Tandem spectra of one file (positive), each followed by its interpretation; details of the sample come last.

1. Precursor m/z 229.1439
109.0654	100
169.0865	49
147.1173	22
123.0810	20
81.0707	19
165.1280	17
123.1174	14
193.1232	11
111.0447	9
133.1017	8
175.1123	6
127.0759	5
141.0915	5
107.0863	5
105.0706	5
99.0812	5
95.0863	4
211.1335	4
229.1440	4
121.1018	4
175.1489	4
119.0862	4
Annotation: Ion C12H21O4+, likely [M+H]+ of C12H20O4; structure open. Retention time: 13.3 min.
Peaks:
- 81.0707 C6H9+
- 95.0863 C7H11+
- 99.0812 C6H11O+
- 105.0706 C8H9+
- 107.0863 C8H11+
- 109.0654 C7H9O+
- 111.0447 C6H7O2+
- 121.1018 C9H13+
- 123.0810 C8H11O+
- 123.1174 C9H15+
- 127.0759 C7H11O2+
- 133.1017 C10H13+ (loss of C2H8O4)
- 141.0915 C8H13O2+ (loss of C4H8O2)
- 147.1173 C11H15+ (loss of CH6O4)
- 165.1280 C11H17O+ (loss of CH2O2 + H2O)
- 169.0865 C9H13O3+ (loss of C3H8O)
- 175.1123 C12H15O+ (loss of 3 H2O)
- 193.1232 C12H17O2+ (loss of 2 H2O)
- 211.1335 C12H19O3+ (loss of H2O)
- 229.1440 C12H21O4+ precursor

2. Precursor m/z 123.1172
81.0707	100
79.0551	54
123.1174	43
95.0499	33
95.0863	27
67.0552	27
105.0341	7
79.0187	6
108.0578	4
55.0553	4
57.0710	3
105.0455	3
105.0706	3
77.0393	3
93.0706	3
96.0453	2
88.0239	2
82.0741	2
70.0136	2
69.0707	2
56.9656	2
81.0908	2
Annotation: Composition C9H15+; not identified further. Retention time: 13.3 min.
Peaks:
- 67.0552 C5H7+ (loss of C4H8)
- 79.0551 C6H7+ (loss of C3H8)
- 81.0707 C6H9+ (loss of C3H6)
- 95.0863 C7H11+ (loss of C2H4)
- 123.1174 C9H15+ precursor

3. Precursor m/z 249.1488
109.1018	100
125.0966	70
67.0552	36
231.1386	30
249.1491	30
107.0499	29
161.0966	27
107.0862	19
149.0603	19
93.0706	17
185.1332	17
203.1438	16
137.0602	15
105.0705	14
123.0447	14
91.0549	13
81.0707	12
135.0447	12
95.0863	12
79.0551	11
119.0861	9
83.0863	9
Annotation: Composition C15H21O3+; not identified further. Retention time: 13.4 min.
Peaks:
- 67.0552 C5H7+
- 79.0551 C6H7+
- 81.0707 C6H9+
- 83.0863 C6H11+
- 91.0549 C7H7+
- 93.0706 C7H9+
- 95.0863 C7H11+
- 105.0705 C8H9+
- 107.0499 C7H7O+
- 107.0862 C8H11+
- 109.1018 C8H13+
- 119.0861 C9H11+
- 123.0447 C7H7O2+
- 125.0966 C8H13O+
- 135.0447 C8H7O2+
- 137.0602 C8H9O2+
- 149.0603 C9H9O2+
- 161.0966 C11H13O+ (loss of C4H8O2)
- 185.1332 C14H17+ (loss of CH2O2 + H2O)
- 203.1438 C14H19O+ (loss of CH2O2)
- 231.1386 C15H19O2+ (loss of H2O)
- 249.1491 C15H21O3+ precursor

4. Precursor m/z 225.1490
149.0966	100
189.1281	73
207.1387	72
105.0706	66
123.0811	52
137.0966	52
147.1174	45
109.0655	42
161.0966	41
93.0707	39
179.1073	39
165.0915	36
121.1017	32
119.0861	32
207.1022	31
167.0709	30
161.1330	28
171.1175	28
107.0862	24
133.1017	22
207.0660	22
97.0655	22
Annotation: Composition C13H21O3+; not identified further. Retention time: 13.3 min.
Peaks:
- 93.0707 C7H9+
- 97.0655 C6H9O+
- 105.0706 C8H9+
- 107.0862 C8H11+
- 109.0655 C7H9O+
- 119.0861 C9H11+
- 121.1017 C9H13+
- 123.0811 C8H11O+
- 133.1017 C10H13+ (loss of C3H8O3)
- 137.0966 C9H13O+ (loss of C4H8O2)
- 147.1174 C11H15+ (loss of C2H6O3)
- 149.0966 C10H13O+ (loss of C3H8O2)
- 161.0966 C11H13O+ (loss of C2H8O2)
- 161.1330 C12H17+ (loss of CH2O2 + H2O)
- 165.0915 C10H13O2+ (loss of C3H8O)
- 167.0709 C9H11O3+ (loss of C4H10)
- 171.1175 C13H15+ (loss of 3 H2O)
- 179.1073 C11H15O2+ (loss of C2H6O)
- 189.1281 C13H17O+ (loss of 2 H2O)
- 207.1387 C13H19O2+ (loss of H2O)

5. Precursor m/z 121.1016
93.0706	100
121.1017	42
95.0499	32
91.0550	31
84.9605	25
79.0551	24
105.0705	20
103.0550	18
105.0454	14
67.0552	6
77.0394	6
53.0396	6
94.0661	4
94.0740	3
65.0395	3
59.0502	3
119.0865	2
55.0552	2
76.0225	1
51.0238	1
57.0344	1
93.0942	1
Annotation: Composition C9H13+; not identified further. Retention time: 13.4 min.
Structure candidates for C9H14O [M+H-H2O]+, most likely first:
- 2-methylocta-3,5,7-trien-2-ol, C=CC=CC=CC(C)(C)O, p=0.06
- nona-3,5,7-trien-2-ol, CC=CC=CC=CC(C)O, p=0.06
- 2,6-dimethylhept-5-en-3-yn-2-ol, CC(C)=CC#CC(C)(C)O, p=0.04
- not listed, p=0.84
Peaks:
- 53.0396 C4H5+ (loss of C5H8)
- 67.0552 C5H7+ (loss of C4H6)
- 77.0394 C6H5+ (loss of C3H8)
- 79.0551 C6H7+ (loss of C3H6)
- 91.0550 C7H7+ (loss of C2H6)
- 93.0706 C7H9+ (loss of C2H4)
- 105.0705 C8H9+ (loss of CH4)
- 121.1017 C9H13+ precursor

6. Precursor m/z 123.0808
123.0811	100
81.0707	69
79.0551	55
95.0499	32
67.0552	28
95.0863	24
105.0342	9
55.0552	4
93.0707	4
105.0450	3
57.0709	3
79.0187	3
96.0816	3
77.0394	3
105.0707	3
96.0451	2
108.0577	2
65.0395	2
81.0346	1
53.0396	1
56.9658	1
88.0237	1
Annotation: Composition C8H11O+; not identified further. Retention time: 13.3 min.
Peaks:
- 55.0552 C4H7+ (loss of C4H4O)
- 57.0709 C4H9+ (loss of C4H2O)
- 67.0552 C5H7+ (loss of C3H4O)
- 79.0187 C5H3O+ (loss of C3H8)
- 79.0551 C6H7+ (loss of C2H4O)
- 81.0707 C6H9+ (loss of C2H2O)
- 93.0707 C7H9+ (loss of CH2O)
- 95.0499 C6H7O+ (loss of C2H4)
- 95.0863 C7H11+ (loss of CO)
- 123.0811 C8H11O+ precursor

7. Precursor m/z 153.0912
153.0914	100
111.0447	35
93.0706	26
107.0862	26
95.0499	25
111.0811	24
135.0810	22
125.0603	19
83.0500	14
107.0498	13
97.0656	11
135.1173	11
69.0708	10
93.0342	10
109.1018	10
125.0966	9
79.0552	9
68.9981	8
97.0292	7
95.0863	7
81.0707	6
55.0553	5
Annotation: Composition C9H13O2+; not identified further. Retention time: 13.3 min.
Peaks:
- 55.0553 C4H7+ (loss of C5H6O2)
- 68.9981 C3HO2+ (loss of C6H12)
- 69.0708 C5H9+ (loss of C4H4O2)
- 79.0552 C6H7+ (loss of C3H6O2)
- 81.0707 C6H9+ (loss of C3H4O2)
- 83.0500 C5H7O+ (loss of C4H6O)
- 93.0342 C6H5O+ (loss of C3H8O)
- 93.0706 C7H9+ (loss of C2H4O2)
- 95.0499 C6H7O+ (loss of C3H6O)
- 95.0863 C7H11+ (loss of C2H2O2)
- 97.0292 C5H5O2+ (loss of C4H8)
- 97.0656 C6H9O+ (loss of C3H4O)
- 107.0498 C7H7O+ (loss of C2H6O)
- 107.0862 C8H11+ (loss of CH2O2)
- 109.1018 C8H13+ (loss of CO2)
- 111.0447 C6H7O2+ (loss of C3H6)
- 111.0811 C7H11O+ (loss of C2H2O)
- 125.0603 C7H9O2+ (loss of C2H4)
- 125.0966 C8H13O+ (loss of CO)
- 135.0810 C9H11O+ (loss of H2O)
- 153.0914 C9H13O2+ precursor

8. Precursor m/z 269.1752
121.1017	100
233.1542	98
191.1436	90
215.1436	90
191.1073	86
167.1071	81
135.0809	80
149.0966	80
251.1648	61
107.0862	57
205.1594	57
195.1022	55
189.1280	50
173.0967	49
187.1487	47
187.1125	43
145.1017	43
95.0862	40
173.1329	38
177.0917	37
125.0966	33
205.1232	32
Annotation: Ion C15H25O4+, likely [M+H]+ of C15H24O4; structure open. Retention time: 13.2 min.
Peaks:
- 95.0862 C7H11+
- 107.0862 C8H11+
- 121.1017 C9H13+
- 125.0966 C8H13O+
- 135.0809 C9H11O+
- 145.1017 C11H13+
- 149.0966 C10H13O+
- 167.1071 C10H15O2+
- 173.0967 C12H13O+ (loss of C3H12O3)
- 173.1329 C13H17+ (loss of C2H8O4)
- 187.1125 C13H15O+ (loss of C2H10O3)
- 187.1487 C14H19+ (loss of CH6O4)
- 189.1280 C13H17O+ (loss of C2H8O3)
- 191.1073 C12H15O2+ (loss of C3H10O2)
- 191.1436 C13H19O+ (loss of C2H6O3)
- 195.1022 C11H15O3+ (loss of C4H10O)
- 205.1232 C13H17O2+ (loss of C2H8O2)
- 205.1594 C14H21O+ (loss of CH2O2 + H2O)
- 215.1436 C15H19O+ (loss of 3 H2O)
- 233.1542 C15H21O2+ (loss of 2 H2O)
- 251.1648 C15H23O3+ (loss of H2O)

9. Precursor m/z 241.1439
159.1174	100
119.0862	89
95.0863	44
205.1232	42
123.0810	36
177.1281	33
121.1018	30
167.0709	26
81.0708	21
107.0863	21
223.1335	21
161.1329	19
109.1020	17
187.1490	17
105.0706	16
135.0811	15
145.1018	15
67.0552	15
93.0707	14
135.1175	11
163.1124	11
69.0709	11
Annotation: Ion C13H21O4+, likely [M+H]+ of C13H20O4; structure open. Retention time: 13.4 min.
Peaks:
- 67.0552 C5H7+
- 69.0709 C5H9+
- 81.0708 C6H9+
- 93.0707 C7H9+
- 95.0863 C7H11+
- 105.0706 C8H9+
- 107.0863 C8H11+
- 109.1020 C8H13+
- 119.0862 C9H11+
- 121.1018 C9H13+
- 123.0810 C8H11O+
- 135.0811 C9H11O+
- 135.1175 C10H15+
- 145.1018 C11H13+ (loss of C2H8O4)
- 159.1174 C12H15+ (loss of CH6O4)
- 161.1329 C12H17+ (loss of CH4O4)
- 163.1124 C11H15O+ (loss of C2H6O3)
- 167.0709 C9H11O3+ (loss of C4H10O)
- 177.1281 C12H17O+ (loss of CH2O2 + H2O)
- 205.1232 C13H17O2+ (loss of 2 H2O)
- 223.1335 C13H19O3+ (loss of H2O)

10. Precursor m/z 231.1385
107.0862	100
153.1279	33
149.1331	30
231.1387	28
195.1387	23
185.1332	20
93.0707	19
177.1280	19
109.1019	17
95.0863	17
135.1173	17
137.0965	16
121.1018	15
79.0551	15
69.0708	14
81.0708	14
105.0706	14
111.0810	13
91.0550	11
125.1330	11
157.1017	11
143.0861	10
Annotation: Composition C15H19O2+; not identified further. Retention time: 13.3 min.
Peaks:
- 69.0708 C5H9+
- 79.0551 C6H7+
- 81.0708 C6H9+
- 91.0550 C7H7+
- 93.0707 C7H9+
- 95.0863 C7H11+
- 105.0706 C8H9+
- 107.0862 C8H11+
- 109.1019 C8H13+
- 111.0810 C7H11O+
- 121.1018 C9H13+
- 135.1173 C10H15+ (loss of C5H4O2)
- 137.0965 C9H13O+ (loss of C6H6O)
- 143.0861 C11H11+ (loss of C4H8O2)
- 149.1331 C11H17+ (loss of C4H2O2)
- 157.1017 C12H13+ (loss of C3H6O2)
- 177.1280 C12H17O+ (loss of C3H2O)
- 185.1332 C14H17+ (loss of CH2O2)
- 231.1387 C15H19O2+ precursor

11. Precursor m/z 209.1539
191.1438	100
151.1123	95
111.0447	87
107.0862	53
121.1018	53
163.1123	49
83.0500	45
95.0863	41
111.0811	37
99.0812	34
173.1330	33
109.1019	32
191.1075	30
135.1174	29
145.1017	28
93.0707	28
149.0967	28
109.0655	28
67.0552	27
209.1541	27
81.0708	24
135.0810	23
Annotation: Composition C13H21O2+; not identified further. Retention time: 13.3 min.
Structure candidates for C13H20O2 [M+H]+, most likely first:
- CC(=O)C=CC12OC1(C)CCCC2(C)C, p=0.11
- 3,3,5-trimethyl-4-[(E)-3-oxobut-1-enyl]cyclohexan-1-one, CC(=O)C=CC1C(C)CC(=O)CC1(C)C, p=0.03
- not listed, p=0.86
Peaks:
- 67.0552 C5H7+
- 81.0708 C6H9+
- 83.0500 C5H7O+
- 93.0707 C7H9+
- 95.0863 C7H11+
- 99.0812 C6H11O+
- 107.0862 C8H11+
- 109.0655 C7H9O+
- 109.1019 C8H13+
- 111.0447 C6H7O2+ (loss of C7H14)
- 111.0811 C7H11O+ (loss of C6H10O)
- 121.1018 C9H13+ (loss of C4H8O2)
- 135.0810 C9H11O+ (loss of C4H10O)
- 135.1174 C10H15+ (loss of C3H6O2)
- 145.1017 C11H13+ (loss of C2H8O2)
- 149.0967 C10H13O+ (loss of C3H8O)
- 151.1123 C10H15O+ (loss of C3H6O)
- 163.1123 C11H15O+ (loss of C2H6O)
- 173.1330 C13H17+ (loss of 2 H2O)
- 191.1438 C13H19O+ (loss of H2O)
- 209.1541 C13H21O2+ precursor

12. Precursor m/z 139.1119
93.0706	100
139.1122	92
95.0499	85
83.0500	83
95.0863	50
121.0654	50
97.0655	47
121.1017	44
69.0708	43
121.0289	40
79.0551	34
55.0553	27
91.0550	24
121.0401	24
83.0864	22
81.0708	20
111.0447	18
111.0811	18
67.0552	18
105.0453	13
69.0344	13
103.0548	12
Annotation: Composition C9H15O+; not identified further. Retention time: 13.3 min.
Peaks:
- 55.0553 C4H7+ (loss of C5H8O)
- 67.0552 C5H7+ (loss of C4H8O)
- 69.0344 C4H5O+ (loss of C5H10)
- 69.0708 C5H9+ (loss of C4H6O)
- 79.0551 C6H7+ (loss of C3H8O)
- 81.0708 C6H9+ (loss of C3H6O)
- 83.0500 C5H7O+ (loss of C4H8)
- 83.0864 C6H11+ (loss of C3H4O)
- 91.0550 C7H7+ (loss of C2H8O)
- 93.0706 C7H9+ (loss of C2H6O)
- 95.0499 C6H7O+ (loss of C3H8)
- 95.0863 C7H11+ (loss of C2H4O)
- 97.0655 C6H9O+ (loss of C3H6)
- 111.0811 C7H11O+ (loss of C2H4)
- 121.1017 C9H13+ (loss of H2O)
- 139.1122 C9H15O+ precursor

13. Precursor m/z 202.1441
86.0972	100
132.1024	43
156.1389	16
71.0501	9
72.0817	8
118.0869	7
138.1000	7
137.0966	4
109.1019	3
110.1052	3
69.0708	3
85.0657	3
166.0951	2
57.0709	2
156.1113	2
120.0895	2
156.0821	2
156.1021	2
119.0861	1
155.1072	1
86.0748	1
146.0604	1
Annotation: Ion C10H20NO3+, likely [M+H]+ of C10H19NO3; structure open. Likely class: Carboxylic acids and derivatives. Retention time: 13.3 min.
Peaks:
- 71.0501 C4H7O+
- 72.0817 C4H10N+
- 86.0972 C5H12N+
- 118.0869 C5H12NO2+ (loss of C5H8O)
- 132.1024 C6H14NO2+ (loss of C4H6O)
- 137.0966 C9H13O+ (loss of CH7NO2)
- 156.1389 C9H18NO+ (loss of CH2O2)

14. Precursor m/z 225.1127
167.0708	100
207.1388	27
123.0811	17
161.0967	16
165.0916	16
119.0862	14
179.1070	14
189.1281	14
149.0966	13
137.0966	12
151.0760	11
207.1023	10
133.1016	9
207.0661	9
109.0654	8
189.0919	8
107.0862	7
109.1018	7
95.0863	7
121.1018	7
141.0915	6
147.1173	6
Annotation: Ion C12H17O4+, likely [M+H]+ of C12H16O4; structure open. Retention time: 13.2 min.
Peaks:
- 95.0863 C7H11+
- 107.0862 C8H11+
- 109.0654 C7H9O+
- 109.1018 C8H13+
- 119.0862 C9H11+
- 121.1018 C9H13+
- 123.0811 C8H11O+
- 133.1016 C10H13+ (loss of C2H4O4)
- 137.0966 C9H13O+ (loss of C3H4O3)
- 141.0915 C8H13O2+ (loss of C4H4O2)
- 147.1173 C11H15+ (loss of CH2O4)
- 149.0966 C10H13O+ (loss of C2H4O3)
- 151.0760 C9H11O2+ (loss of C3H6O2)
- 161.0967 C11H13O+ (loss of CH2O2 + H2O)
- 165.0916 C10H13O2+ (loss of C2H4O2)
- 167.0708 C9H11O3+ (loss of C3H6O)
- 179.1070 C11H15O2+ (loss of CH2O2)
- 189.0919 C12H13O2+ (loss of 2 H2O)
- 207.1023 C12H15O3+ (loss of H2O)

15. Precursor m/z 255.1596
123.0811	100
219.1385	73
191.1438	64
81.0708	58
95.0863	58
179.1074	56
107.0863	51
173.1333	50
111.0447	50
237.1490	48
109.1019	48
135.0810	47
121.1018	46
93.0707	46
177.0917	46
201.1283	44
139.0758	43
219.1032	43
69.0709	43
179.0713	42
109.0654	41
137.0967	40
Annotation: Ion C14H23O4+, likely [M+H]+ of C14H22O4; structure open. Retention time: 13.4 min.
Peaks:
- 69.0709 C5H9+
- 81.0708 C6H9+
- 93.0707 C7H9+
- 95.0863 C7H11+
- 107.0863 C8H11+
- 109.0654 C7H9O+
- 109.1019 C8H13+
- 111.0447 C6H7O2+
- 121.1018 C9H13+
- 123.0811 C8H11O+
- 135.0810 C9H11O+
- 137.0967 C9H13O+
- 139.0758 C8H11O2+
- 173.1333 C13H17+ (loss of CH6O4)
- 177.0917 C11H13O2+ (loss of C3H10O2)
- 179.1074 C11H15O2+ (loss of C3H8O2)
- 191.1438 C13H19O+ (loss of CH2O2 + H2O)
- 201.1283 C14H17O+ (loss of 3 H2O)
- 219.1385 C14H19O2+ (loss of 2 H2O)
- 237.1490 C14H21O3+ (loss of H2O)

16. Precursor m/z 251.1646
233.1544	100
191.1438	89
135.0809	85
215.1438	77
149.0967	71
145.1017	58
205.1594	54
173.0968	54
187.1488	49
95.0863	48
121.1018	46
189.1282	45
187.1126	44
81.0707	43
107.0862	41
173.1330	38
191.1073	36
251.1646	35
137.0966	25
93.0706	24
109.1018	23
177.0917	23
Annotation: Composition C15H23O3+; not identified further. Retention time: 13.3 min.
Peaks:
- 81.0707 C6H9+
- 93.0706 C7H9+
- 95.0863 C7H11+
- 107.0862 C8H11+
- 109.1018 C8H13+
- 121.1018 C9H13+
- 135.0809 C9H11O+
- 137.0966 C9H13O+
- 145.1017 C11H13+
- 149.0967 C10H13O+
- 173.0968 C12H13O+ (loss of C3H10O2)
- 173.1330 C13H17+ (loss of C2H6O3)
- 177.0917 C11H13O2+ (loss of C4H10O)
- 187.1126 C13H15O+ (loss of C2H8O2)
- 187.1488 C14H19+ (loss of CH2O2 + H2O)
- 189.1282 C13H17O+ (loss of C2H6O2)
- 191.1073 C12H15O2+ (loss of C3H8O)
- 191.1438 C13H19O+ (loss of C2H4O2)
- 205.1594 C14H21O+ (loss of CH2O2)
- 215.1438 C15H19O+ (loss of 2 H2O)
- 233.1544 C15H21O2+ (loss of H2O)
- 251.1646 C15H23O3+ precursor

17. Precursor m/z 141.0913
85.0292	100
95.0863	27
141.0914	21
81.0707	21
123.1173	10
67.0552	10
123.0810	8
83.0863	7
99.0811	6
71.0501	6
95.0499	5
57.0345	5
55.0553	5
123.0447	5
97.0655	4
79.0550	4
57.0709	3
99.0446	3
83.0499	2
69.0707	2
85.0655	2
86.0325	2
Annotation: Ion C8H13O2+, likely [M+H]+ of C8H12O2; structure open. Retention time: 13.2 min.
Peaks:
- 55.0553 C4H7+ (loss of C4H6O2)
- 57.0345 C3H5O+ (loss of C5H8O)
- 67.0552 C5H7+ (loss of C3H6O2)
- 71.0501 C4H7O+ (loss of C4H6O)
- 81.0707 C6H9+ (loss of C2H4O2)
- 83.0863 C6H11+ (loss of C2H2O2)
- 85.0292 C4H5O2+ (loss of C4H8)
- 95.0499 C6H7O+ (loss of C2H6O)
- 95.0863 C7H11+ (loss of CH2O2)
- 97.0655 C6H9O+ (loss of C2H4O)
- 99.0811 C6H11O+ (loss of C2H2O)
- 123.0810 C8H11O+ (loss of H2O)
- 141.0914 C8H13O2+ precursor

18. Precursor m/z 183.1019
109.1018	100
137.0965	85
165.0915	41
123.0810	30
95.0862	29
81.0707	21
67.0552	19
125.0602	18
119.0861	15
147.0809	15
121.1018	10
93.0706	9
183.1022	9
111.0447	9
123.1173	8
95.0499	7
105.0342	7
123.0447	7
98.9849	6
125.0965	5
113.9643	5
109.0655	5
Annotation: Composition C10H15O3+; not identified further. Retention time: 13.4 min.
Peaks:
- 67.0552 C5H7+
- 81.0707 C6H9+
- 93.0706 C7H9+ (loss of C3H6O3)
- 95.0499 C6H7O+ (loss of C4H8O2)
- 95.0862 C7H11+ (loss of C3H4O3)
- 105.0342 C7H5O+ (loss of C3H10O2)
- 109.0655 C7H9O+ (loss of C3H6O2)
- 109.1018 C8H13+ (loss of C2H2O3)
- 111.0447 C6H7O2+ (loss of C4H8O)
- 119.0861 C9H11+ (loss of CH2O2 + H2O)
- 121.1018 C9H13+ (loss of CH2O3)
- 123.0447 C7H7O2+ (loss of C3H8O)
- 123.0810 C8H11O+ (loss of C2H4O2)
- 125.0602 C7H9O2+ (loss of C3H6O)
- 125.0965 C8H13O+ (loss of C2H2O2)
- 137.0965 C9H13O+ (loss of CH2O2)
- 147.0809 C10H11O+ (loss of 2 H2O)
- 165.0915 C10H13O2+ (loss of H2O)
- 183.1022 C10H15O3+ precursor

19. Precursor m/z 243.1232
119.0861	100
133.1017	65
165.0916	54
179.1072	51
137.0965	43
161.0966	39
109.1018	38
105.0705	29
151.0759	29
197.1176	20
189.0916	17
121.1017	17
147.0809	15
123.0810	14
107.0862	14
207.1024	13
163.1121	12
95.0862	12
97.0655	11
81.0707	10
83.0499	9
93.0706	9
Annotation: Ion C12H19O5+, likely [M+H]+ of C12H18O5; structure open. Retention time: 13.2 min.
Peaks:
- 81.0707 C6H9+
- 83.0499 C5H7O+
- 93.0706 C7H9+
- 95.0862 C7H11+
- 97.0655 C6H9O+
- 105.0705 C8H9+
- 107.0862 C8H11+
- 109.1018 C8H13+
- 119.0861 C9H11+
- 121.1017 C9H13+
- 123.0810 C8H11O+
- 133.1017 C10H13+
- 137.0965 C9H13O+
- 147.0809 C10H11O+ (loss of C2H8O4)
- 151.0759 C9H11O2+ (loss of C3H8O3)
- 161.0966 C11H13O+ (loss of CH6O4)
- 163.1121 C11H15O+ (loss of CH4O4)
- 165.0916 C10H13O2+ (loss of C2H6O3)
- 179.1072 C11H15O2+ (loss of CH2O2 + H2O)
- 189.0916 C12H13O2+ (loss of 3 H2O)
- 197.1176 C11H17O3+ (loss of CH2O2)
- 207.1024 C12H15O3+ (loss of 2 H2O)

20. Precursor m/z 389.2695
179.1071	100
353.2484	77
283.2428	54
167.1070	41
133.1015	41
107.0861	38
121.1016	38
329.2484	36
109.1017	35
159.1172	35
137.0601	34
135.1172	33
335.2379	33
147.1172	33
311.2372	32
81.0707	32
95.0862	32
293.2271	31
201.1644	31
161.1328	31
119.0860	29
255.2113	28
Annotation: Composition C24H37O4+; not identified further. Retention time: 13.4 min.
Peaks:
- 81.0707 C6H9+
- 95.0862 C7H11+
- 107.0861 C8H11+
- 109.1017 C8H13+
- 119.0860 C9H11+
- 121.1016 C9H13+
- 133.1015 C10H13+
- 135.1172 C10H15+
- 137.0601 C8H9O2+
- 147.1172 C11H15+
- 159.1172 C12H15+
- 161.1328 C12H17+
- 167.1070 C10H15O2+
- 179.1071 C11H15O2+
- 201.1644 C15H21+
- 255.2113 C19H27+
- 283.2428 C21H31+
- 293.2271 C22H29+ (loss of C2H8O4)
- 311.2372 C22H31O+ (loss of C2H6O3)
- 329.2484 C22H33O2+ (loss of C2H4O2)
- 335.2379 C24H31O+ (loss of 3 H2O)
- 353.2484 C24H33O2+ (loss of 2 H2O)

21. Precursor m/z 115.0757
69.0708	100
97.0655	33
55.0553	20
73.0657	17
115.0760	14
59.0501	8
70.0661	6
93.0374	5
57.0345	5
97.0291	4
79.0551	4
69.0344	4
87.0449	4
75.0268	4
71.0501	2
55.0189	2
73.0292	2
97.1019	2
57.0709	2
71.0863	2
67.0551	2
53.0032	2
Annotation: Composition C6H11O2+; not identified further. Retention time: 13.3 min.
Peaks:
- 55.0553 C4H7+ (loss of C2H4O2)
- 57.0345 C3H5O+ (loss of C3H6O)
- 59.0501 C3H7O+ (loss of C3H4O)
- 69.0708 C5H9+ (loss of CH2O2)
- 73.0657 C4H9O+ (loss of C2H2O)
- 97.0655 C6H9O+ (loss of H2O)
- 115.0760 C6H11O2+ precursor

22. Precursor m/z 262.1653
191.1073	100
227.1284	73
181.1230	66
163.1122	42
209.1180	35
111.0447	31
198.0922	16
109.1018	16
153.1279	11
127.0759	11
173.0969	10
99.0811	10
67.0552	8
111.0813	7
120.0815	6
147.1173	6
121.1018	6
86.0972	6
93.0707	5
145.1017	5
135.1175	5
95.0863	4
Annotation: Composition C12H24NO5+; not identified further. Retention time: 13.3 min.
Peaks:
- 67.0552 C5H7+
- 93.0707 C7H9+
- 95.0863 C7H11+
- 99.0811 C6H11O+
- 109.1018 C8H13+
- 111.0447 C6H7O2+
- 111.0813 C7H11O+
- 121.1018 C9H13+
- 127.0759 C7H11O2+
- 135.1175 C10H15+
- 145.1017 C11H13+
- 147.1173 C11H15+
- 153.1279 C10H17O+
- 163.1122 C11H15O+ (loss of CH9NO4)
- 173.0969 C12H13O+ (loss of H11NO4)
- 181.1230 C11H17O2+ (loss of CH7NO3)
- 191.1073 C12H15O2+ (loss of H9NO3)
- 209.1180 C12H17O3+ (loss of 2 H2O + NH3)
- 227.1284 C12H19O4+ (loss of H2O + NH3)

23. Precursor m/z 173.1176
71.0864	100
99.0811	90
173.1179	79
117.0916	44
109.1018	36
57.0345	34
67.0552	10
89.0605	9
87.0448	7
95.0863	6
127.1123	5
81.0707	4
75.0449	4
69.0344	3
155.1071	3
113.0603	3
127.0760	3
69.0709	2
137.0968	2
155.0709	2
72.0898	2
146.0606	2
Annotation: Composition C9H17O3+; not identified further. Retention time: 13.3 min.
Peaks:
- 57.0345 C3H5O+
- 67.0552 C5H7+
- 71.0864 C5H11+
- 75.0449 C3H7O2+ (loss of C6H10O)
- 81.0707 C6H9+ (loss of C3H8O3)
- 87.0448 C4H7O2+ (loss of C5H10O)
- 89.0605 C4H9O2+ (loss of C5H8O)
- 95.0863 C7H11+ (loss of C2H6O3)
- 99.0811 C6H11O+ (loss of C3H6O2)
- 109.1018 C8H13+ (loss of CH2O2 + H2O)
- 117.0916 C6H13O2+ (loss of C3H4O)
- 127.1123 C8H15O+ (loss of CH2O2)
- 173.1179 C9H17O3+ precursor

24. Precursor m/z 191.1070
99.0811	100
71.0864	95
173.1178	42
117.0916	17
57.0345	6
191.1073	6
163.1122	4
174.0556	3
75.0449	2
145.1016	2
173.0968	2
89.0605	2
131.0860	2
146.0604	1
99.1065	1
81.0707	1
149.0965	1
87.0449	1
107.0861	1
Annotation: Composition C12H15O2+; not identified further. May be an in-source fragment. Possibly an in-source product of scan 22. Retention time: 13.3 min.
Peaks:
- 57.0345 C3H5O+
- 71.0864 C5H11+
- 99.0811 C6H11O+ (loss of C6H4O)
- 163.1122 C11H15O+ (loss of CO)
- 191.1073 C12H15O2+ precursor

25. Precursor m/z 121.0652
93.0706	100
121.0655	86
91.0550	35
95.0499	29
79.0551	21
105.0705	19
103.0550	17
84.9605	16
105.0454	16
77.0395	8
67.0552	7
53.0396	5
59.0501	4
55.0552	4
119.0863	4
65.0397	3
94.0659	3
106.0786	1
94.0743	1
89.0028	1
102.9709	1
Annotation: Composition C8H9O+; not identified further. Retention time: 13.3 min.
Peaks:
- 53.0396 C4H5+ (loss of C4H4O)
- 67.0552 C5H7+ (loss of C3H2O)
- 77.0395 C6H5+ (loss of C2H4O)
- 79.0551 C6H7+ (loss of C2H2O)
- 91.0550 C7H7+ (loss of CH2O)
- 93.0706 C7H9+ (loss of CO)
- 95.0499 C6H7O+ (loss of C2H2)
- 103.0550 C8H7+ (loss of H2O)
- 121.0655 C8H9O+ precursor

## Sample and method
Organism: Mus musculus
Mass spectrometer: Q-Exactive
Study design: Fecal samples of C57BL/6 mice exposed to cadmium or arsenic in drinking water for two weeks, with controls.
Run details: material: feces; medium: drinking water; method: nanoLC Q-Exactive positive DDA; time: 2 weeks exposure; strain: C57BL/6
Project: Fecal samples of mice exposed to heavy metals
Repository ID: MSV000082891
